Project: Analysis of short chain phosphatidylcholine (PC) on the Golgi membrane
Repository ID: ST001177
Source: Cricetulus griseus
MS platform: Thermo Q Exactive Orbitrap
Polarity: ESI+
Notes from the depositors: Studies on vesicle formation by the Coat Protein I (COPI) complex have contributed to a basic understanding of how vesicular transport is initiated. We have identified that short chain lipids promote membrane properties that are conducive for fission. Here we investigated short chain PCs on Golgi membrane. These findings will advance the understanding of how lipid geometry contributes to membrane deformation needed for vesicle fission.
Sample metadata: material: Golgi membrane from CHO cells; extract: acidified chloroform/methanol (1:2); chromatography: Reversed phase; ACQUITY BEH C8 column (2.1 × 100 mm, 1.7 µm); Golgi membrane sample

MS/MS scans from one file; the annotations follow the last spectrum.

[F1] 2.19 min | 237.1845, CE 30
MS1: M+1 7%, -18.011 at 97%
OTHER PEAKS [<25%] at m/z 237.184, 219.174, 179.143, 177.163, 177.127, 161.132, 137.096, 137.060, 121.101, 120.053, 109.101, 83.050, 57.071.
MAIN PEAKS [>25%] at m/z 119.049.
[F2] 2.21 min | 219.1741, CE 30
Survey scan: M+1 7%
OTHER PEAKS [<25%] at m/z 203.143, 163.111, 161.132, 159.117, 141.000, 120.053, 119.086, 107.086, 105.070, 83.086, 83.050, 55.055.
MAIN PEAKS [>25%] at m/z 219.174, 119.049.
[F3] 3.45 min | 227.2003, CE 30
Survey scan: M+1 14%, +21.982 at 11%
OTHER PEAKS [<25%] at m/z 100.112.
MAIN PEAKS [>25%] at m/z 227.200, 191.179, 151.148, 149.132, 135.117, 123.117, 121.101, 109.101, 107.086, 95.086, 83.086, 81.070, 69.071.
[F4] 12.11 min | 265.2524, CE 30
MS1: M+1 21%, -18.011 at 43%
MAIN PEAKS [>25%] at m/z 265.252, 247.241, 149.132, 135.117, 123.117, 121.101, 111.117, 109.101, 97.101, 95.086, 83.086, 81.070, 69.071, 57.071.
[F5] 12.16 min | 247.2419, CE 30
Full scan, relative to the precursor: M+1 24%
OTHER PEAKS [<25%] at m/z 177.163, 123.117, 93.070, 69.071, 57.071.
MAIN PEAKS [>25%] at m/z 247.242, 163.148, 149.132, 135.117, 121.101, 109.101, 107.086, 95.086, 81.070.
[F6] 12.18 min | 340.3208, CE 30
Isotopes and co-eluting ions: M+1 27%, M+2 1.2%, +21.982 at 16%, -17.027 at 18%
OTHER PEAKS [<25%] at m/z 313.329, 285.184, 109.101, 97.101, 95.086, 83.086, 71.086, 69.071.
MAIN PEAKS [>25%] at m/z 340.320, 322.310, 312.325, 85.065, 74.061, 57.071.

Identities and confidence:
F1 (237.1845): Ion formula C15H25O2+; adduct and structure open.
Peaks: m/z 57.071 C4H9+ | m/z 83.050 C5H7O+ | m/z 109.101 C8H13+ | m/z 119.049 C8H7O+ | m/z 121.101 C9H13+ | m/z 137.060 C8H9O2+ | m/z 137.096 C9H13O+ | m/z 161.132 C12H17+ | m/z 177.127 C12H17O+ | m/z 177.163 C13H21+ | m/z 179.143 C12H19O+ | m/z 219.174 C15H23O+ | m/z 237.184 precursor
F2 (219.1741): Ion formula C15H23O+; adduct and structure open.
Peaks: m/z 55.055 C4H7+ | m/z 83.050 C5H7O+ | m/z 83.086 C6H11+ | m/z 105.070 C8H9+ | m/z 107.086 C8H11+ | m/z 119.049 C8H7O+ | m/z 119.086 C9H11+ | m/z 159.117 C12H15+ | m/z 161.132 C12H17+ | m/z 163.111 C11H15O+ | m/z 203.143 C14H19O+ | m/z 219.174 precursor
F3 (227.2003): Ion C14H27O2+, likely [M+H]+ of C14H26O2; structure open.
Peaks: m/z 69.071 C5H9+ | m/z 81.070 C6H9+ | m/z 83.086 C6H11+ | m/z 95.086 C7H11+ | m/z 107.086 C8H11+ | m/z 109.101 C8H13+ | m/z 121.101 C9H13+ | m/z 149.132 C11H17+ | m/z 151.148 C11H19+ | m/z 191.179 C14H23+ | m/z 227.200 precursor
F4 (265.2524): Ion formula C18H33O+; adduct and structure open. Likely class: Fatty Acyls. Estimated probability 1.00.
Peaks: m/z 57.071 C4H9+ | m/z 69.071 C5H9+ | m/z 81.070 C6H9+ | m/z 83.086 C6H11+ | m/z 95.086 C7H11+ | m/z 97.101 C7H13+ | m/z 109.101 C8H13+ | m/z 111.117 C8H15+ | m/z 121.101 C9H13+ | m/z 135.117 C10H15+ | m/z 149.132 C11H17+ | m/z 265.252 precursor
F5 (247.2419): Ion formula C18H31+; adduct and structure open. Possibly an in-source product of F4.
Peaks: m/z 57.071 C4H9+ | m/z 69.071 C5H9+ | m/z 81.070 C6H9+ | m/z 93.070 C7H9+ | m/z 95.086 C7H11+ | m/z 107.086 C8H11+ | m/z 109.101 C8H13+ | m/z 121.101 C9H13+ | m/z 135.117 C10H15+ | m/z 149.132 C11H17+ | m/z 163.148 C12H19+ | m/z 177.163 C13H21+ | m/z 247.242 precursor
F6 (340.3208): Ion formula C21H42NO2+; adduct and structure open.
Peaks: m/z 57.071 C4H9+ | m/z 69.071 C5H9+ | m/z 71.086 C5H11+ | m/z 74.061 C3H8NO+ | m/z 83.086 C6H11+ | m/z 85.065 C5H9O+ | m/z 95.086 C7H11+ | m/z 97.101 C7H13+ | m/z 109.101 C8H13+ | m/z 340.320 precursor
